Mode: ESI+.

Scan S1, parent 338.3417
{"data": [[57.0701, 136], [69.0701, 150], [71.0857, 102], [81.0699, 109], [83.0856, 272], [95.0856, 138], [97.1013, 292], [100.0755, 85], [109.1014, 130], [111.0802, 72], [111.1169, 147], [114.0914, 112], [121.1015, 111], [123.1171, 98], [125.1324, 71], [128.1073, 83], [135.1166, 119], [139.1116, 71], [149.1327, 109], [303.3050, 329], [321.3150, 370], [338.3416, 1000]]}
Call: [M+H]+ of FA 22:1 amide, C22H43NO; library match, given at the level the spectrum supports. The chain is known only by its carbons and double bonds. (fatty acid amide).
Annotated peaks: m/z 338.3416 precursor | m/z 321.3150 C22H41O+ (NH3 lost) | m/z 303.3050 C22H39+ (H2O + NH3 lost) | m/z 149.1327 C11H17+ (C11H27NO lost) | m/z 139.1116 C9H15O+ (C13H29N lost) | m/z 135.1166 C10H15+ | m/z 128.1073 C7H14NO+ | m/z 125.1324 C9H17+ | m/z 123.1171 C9H15+ | m/z 121.1015 C9H13+ | m/z 114.0914 C6H12NO+ | m/z 111.1169 C8H15+ | m/z 111.0802 C7H11O+ | m/z 109.1014 C8H13+ | m/z 100.0755 C5H10NO+ | m/z 97.1013 C7H13+ | m/z 95.0856 C7H11+ | m/z 83.0856 C6H11+ | m/z 81.0699 C6H9+ | m/z 71.0857 C5H11+ | m/z 69.0701 C5H9+ | m/z 57.0701 C4H9+

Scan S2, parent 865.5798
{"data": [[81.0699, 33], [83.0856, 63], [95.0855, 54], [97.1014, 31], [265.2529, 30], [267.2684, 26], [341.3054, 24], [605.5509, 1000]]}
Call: Lipid PI 36:1 (C45H85O13P, [M+H]+); chains and positions are not fixed. Confidence 0.95.
Annotated peaks: m/z 605.5509 C39H73O4+ | m/z 95.0855 C7H11+ | m/z 83.0856 C6H11+

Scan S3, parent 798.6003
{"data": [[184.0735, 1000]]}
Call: Ion formula probably C45H85NO8P+.
Annotated peaks: m/z 184.0735 C5H15NO4P+

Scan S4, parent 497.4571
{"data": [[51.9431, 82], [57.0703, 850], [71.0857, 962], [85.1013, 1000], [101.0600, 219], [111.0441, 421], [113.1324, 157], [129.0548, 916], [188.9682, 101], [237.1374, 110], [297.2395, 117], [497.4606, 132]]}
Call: Ion formula C31H61O4+; adduct and structure open. Class: Fatty Acyls. Confidence 0.99.
Annotated peaks: m/z 497.4606 precursor | m/z 129.0548 C6H9O3+ | m/z 113.1324 C8H17+ | m/z 111.0441 C6H7O2+ | m/z 101.0600 C5H9O2+ | m/z 85.1013 C6H13+ | m/z 71.0857 C5H11+ | m/z 57.0703 C4H9+

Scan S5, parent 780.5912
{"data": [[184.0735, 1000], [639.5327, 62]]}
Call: Ion formula C45H83NO7P+; adduct and structure open. Class: Glycerophospholipids. Confidence 0.99.
Annotated peaks: m/z 184.0735 C5H15NO4P+

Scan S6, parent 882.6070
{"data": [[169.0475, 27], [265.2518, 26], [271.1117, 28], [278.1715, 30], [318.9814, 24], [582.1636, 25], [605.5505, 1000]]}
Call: Lipid: PI 36:1 (C45H85O13P, [M+NH4]+).
Annotated peaks: m/z 605.5505 C39H73O4+

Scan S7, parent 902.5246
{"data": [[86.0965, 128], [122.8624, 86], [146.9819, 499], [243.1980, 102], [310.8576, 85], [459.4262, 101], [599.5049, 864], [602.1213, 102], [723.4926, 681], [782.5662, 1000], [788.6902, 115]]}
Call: No annotation.

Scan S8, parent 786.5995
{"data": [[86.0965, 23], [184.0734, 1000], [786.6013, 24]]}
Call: Ion formula C44H85NO8P+; adduct and structure open. Class: Glycerophospholipids. Confidence 1.00.
Annotated peaks: m/z 786.6013 precursor | m/z 184.0734 C5H15NO4P+

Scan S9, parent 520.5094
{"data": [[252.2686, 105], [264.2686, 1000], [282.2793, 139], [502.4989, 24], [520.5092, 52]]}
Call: Lipid: Cer 18:1;O2/16:0 (C34H67NO3, [M+H-H2O]+). Double-bond positions are not determined.
Annotated peaks: m/z 520.5092 precursor | m/z 282.2793 C18H36NO+ | m/z 264.2686 C18H34N+ | m/z 252.2686 C17H34N+

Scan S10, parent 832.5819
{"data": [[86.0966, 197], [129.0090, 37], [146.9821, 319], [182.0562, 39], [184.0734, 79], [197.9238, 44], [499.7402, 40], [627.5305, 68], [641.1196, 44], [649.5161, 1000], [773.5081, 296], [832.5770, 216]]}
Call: Ion C46H84NNaO8P+, likely [M+Na]+ of C46H84NO8P; structure open. Class: Glycerophospholipids. Confidence 0.97.
Annotated peaks: m/z 832.5770 precursor | m/z 773.5081 C43H75NaO8P+ (C3H9N lost) | m/z 627.5305 C39H72NaO4+ | m/z 146.9821 C2H5NaO4P+ | m/z 86.0966 C5H12N+

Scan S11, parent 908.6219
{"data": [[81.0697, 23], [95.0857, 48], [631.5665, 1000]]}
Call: [M+NH4]+ of PI 38:2, C47H87O13P (rule-based lipid annotation). Sum composition; the individual chains are not resolved.
Annotated peaks: m/z 631.5665 C41H75O4+ | m/z 95.0857 C7H11+

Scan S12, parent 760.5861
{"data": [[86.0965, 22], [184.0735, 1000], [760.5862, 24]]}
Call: Ion C42H83NO8P+, likely [M+H]+ of C42H82NO8P; structure open. Class: Glycerophospholipids. Confidence 0.94.
Annotated peaks: m/z 760.5862 precursor | m/z 184.0735 C5H15NO4P+

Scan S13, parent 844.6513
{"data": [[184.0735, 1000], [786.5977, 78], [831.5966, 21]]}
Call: No confident match or formula.

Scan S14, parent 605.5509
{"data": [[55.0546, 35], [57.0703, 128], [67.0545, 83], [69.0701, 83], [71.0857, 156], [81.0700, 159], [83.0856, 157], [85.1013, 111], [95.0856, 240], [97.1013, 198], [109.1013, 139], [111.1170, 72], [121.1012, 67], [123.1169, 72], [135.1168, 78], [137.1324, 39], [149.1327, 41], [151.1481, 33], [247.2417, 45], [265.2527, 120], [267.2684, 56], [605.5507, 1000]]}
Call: Ion formula C39H73O4+; adduct and structure open. Class: Glycerolipids. Confidence 1.00.
Annotated peaks: m/z 605.5507 precursor | m/z 267.2684 C18H35O+ | m/z 265.2527 C18H33O+ | m/z 247.2417 C18H31+ | m/z 151.1481 C11H19+ | m/z 149.1327 C11H17+ | m/z 137.1324 C10H17+ | m/z 135.1168 C10H15+ | m/z 123.1169 C9H15+ | m/z 121.1012 C9H13+ | m/z 111.1170 C8H15+ | m/z 109.1013 C8H13+ | m/z 97.1013 C7H13+ | m/z 95.0856 C7H11+ | m/z 85.1013 C6H13+ | m/z 83.0856 C6H11+ | m/z 81.0700 C6H9+ | m/z 71.0857 C5H11+ | m/z 69.0701 C5H9+ | m/z 67.0545 C5H7+ | m/z 57.0703 C4H9+ | m/z 55.0546 C4H7+

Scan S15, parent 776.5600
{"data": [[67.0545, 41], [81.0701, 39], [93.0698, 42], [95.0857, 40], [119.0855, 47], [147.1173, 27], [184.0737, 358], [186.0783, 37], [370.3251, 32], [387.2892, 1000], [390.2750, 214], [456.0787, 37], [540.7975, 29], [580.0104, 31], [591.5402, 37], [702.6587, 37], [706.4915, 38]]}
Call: Ion formula C45H79NO7P+; adduct and structure open. Confidence 1.00.
Annotated peaks: m/z 387.2892 C25H39O3+ | m/z 184.0737 C5H15NO4P+ | m/z 119.0855 C9H11+ | m/z 93.0698 C7H9+ | m/z 67.0545 C5H7+

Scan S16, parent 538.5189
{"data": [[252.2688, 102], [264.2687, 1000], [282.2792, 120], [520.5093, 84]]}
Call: Fragments are those of a ceramide. Mass fits Cer 18:1;O2/16:0, C34H67NO3, as [M+H]+.
Annotated peaks: m/z 520.5093 C34H66NO2+ (H2O lost) | m/z 282.2792 C18H36NO+ | m/z 264.2687 C18H34N+ | m/z 252.2688 C17H34N+

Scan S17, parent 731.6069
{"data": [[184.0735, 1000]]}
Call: Ion formula C41H84N2O6P+; adduct and structure open. Class: Sphingolipids. Confidence 1.00.
Annotated peaks: m/z 184.0735 C5H15NO4P+

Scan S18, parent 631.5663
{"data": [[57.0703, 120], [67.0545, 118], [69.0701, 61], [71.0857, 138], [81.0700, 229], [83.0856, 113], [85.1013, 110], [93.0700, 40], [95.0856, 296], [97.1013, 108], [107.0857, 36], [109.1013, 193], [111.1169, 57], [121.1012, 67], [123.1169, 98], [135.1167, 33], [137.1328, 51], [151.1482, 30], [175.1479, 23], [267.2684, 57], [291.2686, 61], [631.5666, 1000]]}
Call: Ion formula C41H75O4+; adduct and structure open. Class: Glycerolipids. Confidence 0.95.
Annotated peaks: m/z 631.5666 precursor | m/z 291.2686 C20H35O+ | m/z 267.2684 C18H35O+ | m/z 175.1479 C13H19+ | m/z 151.1482 C11H19+ | m/z 137.1328 C10H17+ | m/z 135.1167 C10H15+ | m/z 123.1169 C9H15+ | m/z 121.1012 C9H13+ | m/z 111.1169 C8H15+ | m/z 109.1013 C8H13+ | m/z 107.0857 C8H11+ | m/z 97.1013 C7H13+ | m/z 95.0856 C7H11+ | m/z 93.0700 C7H9+ | m/z 85.1013 C6H13+ | m/z 83.0856 C6H11+ | m/z 81.0700 C6H9+ | m/z 71.0857 C5H11+ | m/z 69.0701 C5H9+ | m/z 67.0545 C5H7+ | m/z 57.0703 C4H9+

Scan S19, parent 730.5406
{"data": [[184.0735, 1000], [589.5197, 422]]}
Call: Ion formula C40H77NO8P+; adduct and structure open. Class: Glycerophospholipids. Confidence 0.99.
Annotated peaks: m/z 589.5197 C38H69O4+ (C2H8NO4P lost) | m/z 184.0735 C5H15NO4P+

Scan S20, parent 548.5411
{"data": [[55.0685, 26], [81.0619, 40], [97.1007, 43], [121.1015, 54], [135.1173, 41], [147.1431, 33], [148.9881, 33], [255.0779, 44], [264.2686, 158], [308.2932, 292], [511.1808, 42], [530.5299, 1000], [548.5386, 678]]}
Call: Ion formula C36H70NO2+; adduct and structure open. Confidence 1.00.
Annotated peaks: m/z 548.5386 precursor | m/z 530.5299 C36H68NO+ (H2O lost) | m/z 264.2686 C18H34N+ | m/z 135.1173 C10H15+ | m/z 121.1015 C9H13+ | m/z 97.1007 C7H13+
Possible structures for C36H69NO2 [M+H]+ (probability): N-(3-hydroxyoctadec-4-en-2-yl)octadec-9-enamide, CCCCCCCCC=CCCCCCCCC(=O)NC(C)C(O)C=CCCCCCCCCCCCCC (0.17) | 2-amino-1-[(9Z,12Z)-octadeca-9,12-dienoxy]octadec-4-en-3-ol, CCCCCC=CCC=CCCCCCCCCOCC(N)C(O)C=CCCCCCCCCCCCCC (0.14) | not listed (0.69)

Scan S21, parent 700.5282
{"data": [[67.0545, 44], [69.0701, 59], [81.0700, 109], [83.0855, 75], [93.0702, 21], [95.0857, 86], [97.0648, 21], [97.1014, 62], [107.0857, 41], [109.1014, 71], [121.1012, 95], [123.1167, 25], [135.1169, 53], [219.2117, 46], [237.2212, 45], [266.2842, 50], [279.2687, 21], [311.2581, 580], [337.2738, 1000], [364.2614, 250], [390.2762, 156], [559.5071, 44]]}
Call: Ion C39H75NO7P+, likely [M+H]+ of C39H74NO7P; structure open. Confidence 0.97.
Annotated peaks: m/z 559.5071 C37H67O3+ (C2H8NO4P lost) | m/z 390.2762 C20H41NO4P+ | m/z 364.2614 C18H39NO4P+ | m/z 337.2738 C21H37O3+ | m/z 311.2581 C19H35O3+ | m/z 266.2842 C18H36N+ | m/z 237.2212 C16H29O+ | m/z 219.2117 C16H27+ | m/z 135.1169 C10H15+ | m/z 121.1012 C9H13+ | m/z 109.1014 C8H13+ | m/z 107.0857 C8H11+ | m/z 97.1014 C7H13+ | m/z 95.0857 C7H11+ | m/z 83.0855 C6H11+ | m/z 81.0700 C6H9+ | m/z 69.0701 C5H9+ | m/z 67.0545 C5H7+

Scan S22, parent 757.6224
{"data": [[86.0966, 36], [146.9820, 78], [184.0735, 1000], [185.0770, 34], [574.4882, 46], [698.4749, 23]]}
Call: Ion C43H86N2O6P+, likely [M+H]+ of C43H85N2O6P; structure open. Class: Sphingolipids. Confidence 0.98.
Annotated peaks: m/z 184.0735 C5H15NO4P+

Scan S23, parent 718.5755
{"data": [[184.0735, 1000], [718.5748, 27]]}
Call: Ion C40H81NO7P+, likely [M+H]+ of C40H80NO7P; structure open. Class: Glycerophospholipids. Confidence 0.97.
Annotated peaks: m/z 718.5748 precursor | m/z 184.0735 C5H15NO4P+

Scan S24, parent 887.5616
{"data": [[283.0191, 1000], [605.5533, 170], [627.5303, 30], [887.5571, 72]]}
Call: Ion C45H85NaO13P+, likely [M+Na]+ of C45H85O13P; structure open. Confidence 0.99.
Annotated peaks: m/z 887.5571 precursor | m/z 605.5533 C39H73O4+ | m/z 283.0191 C6H13NaO9P+

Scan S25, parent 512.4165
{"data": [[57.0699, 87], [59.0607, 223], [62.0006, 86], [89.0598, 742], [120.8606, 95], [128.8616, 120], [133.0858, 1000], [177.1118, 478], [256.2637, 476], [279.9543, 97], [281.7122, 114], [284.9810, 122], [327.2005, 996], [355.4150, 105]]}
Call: Ion formula C26H58NO8+; adduct and structure open. Class: Organooxygen compounds. Confidence 0.99.
Annotated peaks: m/z 327.2005 C14H31O8+ (C12H27N lost) | m/z 256.2637 C16H34NO+ | m/z 177.1118 C8H17O4+ | m/z 133.0858 C6H13O3+ | m/z 89.0598 C4H9O2+ | m/z 57.0699 C4H9+

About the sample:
Species: Homo sapiens
Acquired on: Thermo Q Exactive Orbitrap
Preparation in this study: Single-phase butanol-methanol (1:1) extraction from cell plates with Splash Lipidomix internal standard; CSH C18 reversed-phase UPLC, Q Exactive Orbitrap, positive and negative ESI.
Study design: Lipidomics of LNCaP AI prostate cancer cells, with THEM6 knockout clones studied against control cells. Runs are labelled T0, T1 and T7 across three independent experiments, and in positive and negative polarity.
Material: LNCaP AI cells
Method: positive polarity, reversed-phase C18
Strain: LNCaP AI
Extract: butanol-methanol (1:1)
Project: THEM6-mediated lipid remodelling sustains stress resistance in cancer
